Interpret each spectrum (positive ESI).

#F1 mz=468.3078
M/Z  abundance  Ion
104.1075  34
125.0025  31
133.0651  67  C9H9O+
135.0791  55
184.0733  144  C5H15NO4P+
199.1130  34
207.1028  65  C12H15O3+
217.1246  33
256.2646  67  C16H34NO+
263.1291  320
274.2747  999  C16H36NO2+
279.1557  41
324.2241  36
397.2012  674
419.1803  348
442.2578  206
442.3539  60
450.2985  33
468.3089  422  C22H47NO7P+ (precursor)
Interpretation: Ion formula C22H47NO7P+; adduct and structure open. Likely class: Glycerophospholipids. RT 1.2 min.

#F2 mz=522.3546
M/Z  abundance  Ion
184.0732  754  C5H15NO4P+
327.2014  158
495.3870  41
504.3430  39  C26H51NO6P+ (H2O lost)
512.4152  403
522.3544  999  C26H53NO7P+ (precursor)
Interpretation: Ion formula C26H53NO7P+; adduct and structure open. Likely class: Glycerophospholipids. RT 1.7 min.

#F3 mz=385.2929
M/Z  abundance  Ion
133.0867  71
151.0963  960  C6H15O4+
319.2853  236  C18H39O4+ (C2H3NaO lost)
325.2146  85
336.3026  45
336.3188  161
385.2910  999  C20H42NaO5+ (precursor)
Interpretation: C20H42NaO5+; most likely C20H42O5 as [M+Na]+. No structure assigned. Likely class: Organooxygen compounds. This ion alone may not settle the call. RT 1.8 min.

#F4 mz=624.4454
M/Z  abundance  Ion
165.0910  377  C10H13O2+
371.1025  33
431.3891  999  C29H51O2+
554.2588  297
607.4207  127  C35H59O8+ (NH3 lost)
624.4469  586  C35H62NO8+ (precursor)
Interpretation: C35H62NO8+; most likely C35H58O8 as [M+NH4]+. No structure assigned. RT 3.1 min.
Ranked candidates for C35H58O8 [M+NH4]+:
- Cc1c(C)c2c(c(C)c1OC1OC(C(=O)O)C(O)C(O)C1O)CCC(C)(CCCC(C)CCCC(C)CCCC(C)C)O2 (in silico): 23%
- other: 77%

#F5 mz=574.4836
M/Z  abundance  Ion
149.1310  43
163.1487  30
275.2718  64  C20H35+
277.2140  130
279.2322  134  C18H31O2+
293.2823  110  C20H37O+
310.3094  999  C20H40NO+
473.3647  75  C30H49O4+
521.4310  37
539.4452  92  C36H59O3+ (H2O + NH3 lost)
557.4548  561  C36H61O4+ (NH3 lost)
574.4775  476  C36H64NO4+ (precursor)
Interpretation: Ion formula probably C36H64NO4+. RT 3.6 min.

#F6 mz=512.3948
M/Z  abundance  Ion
125.0596  34  C7H9O2+
133.0648  53  C9H9O+
133.0864  34
155.0694  35  C8H11O3+
177.0905  498  C11H13O2+
317.3210  28  C23H41+
323.3319  61  C22H43O+
327.1925  219
333.3155  24  C23H41O+
335.3303  45  C23H43O+
361.3105  35  C24H41O2+
361.3433  28
363.3258  47  C24H43O2+
379.3581  246  C25H47O2+
381.3355  46  C24H45O3+
389.3399  58  C26H45O2+
391.3609  29
403.3531  29
407.3517  57  C26H47O3+
417.3333  37
421.3669  384  C27H49O3+ (C2H5NO3 lost)
431.3515  79  C28H47O3+ (CH7NO3 lost)
435.3466  27  C27H47O4+ (C2H7NO2 lost)
449.3632  176  C28H49O4+ (CH5NO2 lost)
467.3709  245  C28H51O5+ (CH3NO lost)
477.3561  210  C29H49O5+ (H2O + NH3 lost)
495.3672  301  C29H51O6+ (NH3 lost)
512.3968  999  C29H54NO6+ (precursor)
Interpretation: C29H54NO6+; most likely C29H50O6 as [M+NH4]+. No structure assigned. RT 3.8 min.

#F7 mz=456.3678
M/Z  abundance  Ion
127.0758  49  C7H11O2+
135.1155  39
147.1163  33
149.1310  41
161.1306  30
163.1474  31
175.1459  33
315.3040  210  C23H39+
317.3206  75  C23H41+
333.3145  416  C23H41O+
335.3301  55  C23H43O+
343.3019  30
351.3248  574  C23H43O2+
361.3102  155  C24H41O2+ (C2H9NO3 lost)
377.3414  35
379.3228  89  C24H43O3+ (C2H7NO2 lost)
395.3517  66  C25H47O3+ (CH3NO2 lost)
415.2727  74
421.3311  94  C26H45O4+ (H2O + NH3 lost)
439.3407  999  C26H47O5+ (NH3 lost)
456.3659  407  C26H50NO5+ (precursor)
Interpretation: Ion formula C26H50NO5+; adduct and structure open. RT 4.0 min.

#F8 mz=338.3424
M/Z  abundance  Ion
55.0564  14
57.0721  16
69.0713  21
71.0868  9
81.0711  10
83.0862  18  C6H11+
95.0860  10  C7H11+
97.1017  15  C7H13+
111.1167  8  C8H15+
121.1005  12  C9H13+
123.1164  8  C9H15+
125.0956  8  C8H13O+
128.1066  10  C7H14NO+
135.1164  25  C10H15+
139.1117  8  C9H15O+
142.1220  9  C8H16NO+
149.1316  19  C11H17+
156.1372  9
163.1473  13  C12H19+
177.1629  8  C13H21+
226.2156  9  C14H28NO+
240.2311  8  C15H30NO+ (C7H14 lost)
268.2623  8  C17H34NO+ (C5H10 lost)
282.2784  8  C18H36NO+ (C4H8 lost)
303.3044  71  C22H39+ (H2O + NH3 lost)
321.3150  132  C22H41O+ (NH3 lost)
324.3258  104  C21H42NO+ (CH2 lost)
338.3417  999  C22H44NO+ (precursor)
Interpretation: C22H44NO+; most likely C22H43NO as [M+H]+. No structure assigned. Likely class: Fatty Acyls. RT 4.5 min.

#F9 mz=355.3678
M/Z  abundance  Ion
303.3044  107
321.3151  197
338.3413  999  C22H44NO+ (NH3 lost)
344.3495  39
Interpretation: Ion formula C22H47N2O+; adduct and structure open. RT 4.6 min.

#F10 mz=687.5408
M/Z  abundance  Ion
184.0726  782  C5H15NO4P+
325.3120  81  C21H41O2+
428.3850  122
429.3332  35
446.4003  55  C29H52NO2+
449.3324  42
458.4207  571
485.3585  523
508.4270  44
517.3485  999
645.3182  58
687.5435  971  C38H76N2O6P+ (precursor)
Interpretation: [M+H]+ of SM 33:2;O2, C38H75N2O6P (rule-based lipid annotation). Only the total of carbons and double bonds is known. RT 5.0 min.

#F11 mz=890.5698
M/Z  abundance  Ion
219.1745  485  C15H23O+
327.2896  37
613.5176  637  C40H69O4+
784.5255  124  C43H77O10P+•
801.5487  999  C40H82O13P+ (C6H3N lost)
873.5466  96  C46H82O13P+ (NH3 lost)
890.5752  140  C46H85NO13P+ (precursor)
Interpretation: Fragments are those of a phosphatidylinositol. Mass fits PI 37:4, C46H81O13P, as [M+NH4]+. RT 5.6 min.

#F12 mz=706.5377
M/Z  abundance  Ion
184.0739  856  C5H15NO4P+
703.5753  404
706.5411  999  C38H77NO8P+ (precursor)
Interpretation: [M+H]+ of PC 30:0, C38H76NO8P (rule-based lipid annotation). Only the total of carbons and double bonds is known. RT 6.1 min.

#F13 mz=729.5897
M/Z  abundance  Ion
184.0732  400  C5H15NO4P+
542.4892  33
666.4825  50
703.5746  14
706.5389  73
711.5789  12
725.5568  148
729.5881  999  C41H82N2O6P+ (precursor)
Interpretation: Level 3: SM 36:2;O2 | C41H81N2O6P | [M+H]+. RT 6.1 min.

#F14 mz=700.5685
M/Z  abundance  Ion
252.2673  32
264.2676  438  C18H34N+
282.2781  43  C18H36NO+
502.4964  124  C34H64NO+
520.5064  449  C34H66NO2+
538.5175  70  C34H68NO3+
547.3963  33
656.1669  105
681.4700  999
682.5594  910  C40H76NO7+ (H2O lost)
683.4790  143
698.1779  40
698.4975  442
700.5693  361  C40H78NO8+ (precursor)
Interpretation: Lipid: HexCer 18:1;O2/16:0 (C40H77NO8, [M+H]+). RT 6.2 min.

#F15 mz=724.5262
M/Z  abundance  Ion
203.1787  13
266.2846  12
269.2255  11
279.2679  14  C19H35O+
361.2742  344  C23H37O3+
364.2610  181  C18H39NO4P+
484.2826  28  C25H43NO6P+
583.5081  106  C39H67O3+
706.5182  12
724.5275  999  C41H75NO7P+ (precursor)
Interpretation: Ion formula C41H75NO7P+; adduct and structure open. Likely class: Glycerophospholipids. RT 6.8 min.

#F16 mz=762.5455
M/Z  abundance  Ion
184.0735  999  C5H15NO4P+
185.0763  329
186.0779  122
760.1499  59
Interpretation: ether phosphatidylcholine; PC O-36:7; C44H76NO7P; [M+H]+. RT 6.9 min.

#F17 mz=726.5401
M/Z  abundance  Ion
337.2735  434  C21H37O3+
390.2759  194  C20H41NO4P+
460.2804  27  C23H43NO6P+
585.5231  212  C39H69O3+
708.5279  13
726.5420  999  C41H77NO7P+ (precursor)
Interpretation: Lipid PE O-36:4 (C41H76NO7P, [M+H]+); chains and positions are not fixed. RT 6.9 min.

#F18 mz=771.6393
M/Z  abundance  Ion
184.0731  999  C5H15NO4P+
185.0758  48
264.2685  341  C18H34N+
282.2788  49  C18H36NO+
516.5128  43  C35H66NO+
534.5234  525  C35H68NO2+
630.5480  56
Interpretation: Lipid: SM 39:2;O2 (C44H87N2O6P, [M+H]+). Only the total of carbons and double bonds is known. RT 7.2 min.

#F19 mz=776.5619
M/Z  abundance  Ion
184.0732  57  C5H15NO4P+
185.0761  11
307.2996  10
385.2745  313  C25H37O3+
392.2928  131
508.2823  18  C27H43NO6P+
579.5338  19  C37H71O4+
635.5392  80  C43H71O3+
720.5878  61
758.5458  10
776.5657  999  C45H79NO7P+ (precursor)
Interpretation: The ion is best explained as C45H79NO7P+. RT 7.3 min.

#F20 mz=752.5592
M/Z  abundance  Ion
184.0739  76  C5H15NO4P+
203.1796  14
307.2995  17
361.2745  429  C23H37O3+
392.2934  255
484.2823  37  C25H43NO6P+
611.5402  152  C41H71O3+
734.5471  17  C43H77NO6P+ (H2O lost)
746.6050  315
752.5571  999  C43H79NO7P+ (precursor)
Interpretation: Ion formula C43H79NO7P+; adduct and structure open. Likely class: Glycerophospholipids. RT 7.3 min.

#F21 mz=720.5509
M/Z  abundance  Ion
149.0229  86  C8H5O3+
184.0726  113  C5H15NO4P+
209.0799  36
299.0598  32
311.2584  62  C19H35O3+
313.2734  249  C19H37O3+
337.2734  191  C21H37O3+
339.2881  69  C21H39O3+
355.0685  89
391.2839  69  C24H39O4+
413.2668  56  C19H42O7P+
575.5005  361  C37H67O4+
579.5336  999  C37H71O4+
610.1810  168
610.5388  192  C37H72NO5+
720.5587  909  C39H79NO8P+ (precursor)
Interpretation: Ion formula C39H79NO8P+; adduct and structure open. Likely class: Glycerophospholipids. RT 7.6 min.

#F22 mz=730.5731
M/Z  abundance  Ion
184.0734  24  C5H15NO4P+
294.3138  19
307.2997  21
339.2901  557  C21H39O3+
392.2936  218
462.2968  38  C23H45NO6P+
589.5558  133  C39H73O3+
730.5742  999  C41H81NO7P+ (precursor)
Interpretation: Ion formula C41H81NO7P+; adduct and structure open. RT 7.9 min.

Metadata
Organism: Homo sapiens
Material: plasma
Project: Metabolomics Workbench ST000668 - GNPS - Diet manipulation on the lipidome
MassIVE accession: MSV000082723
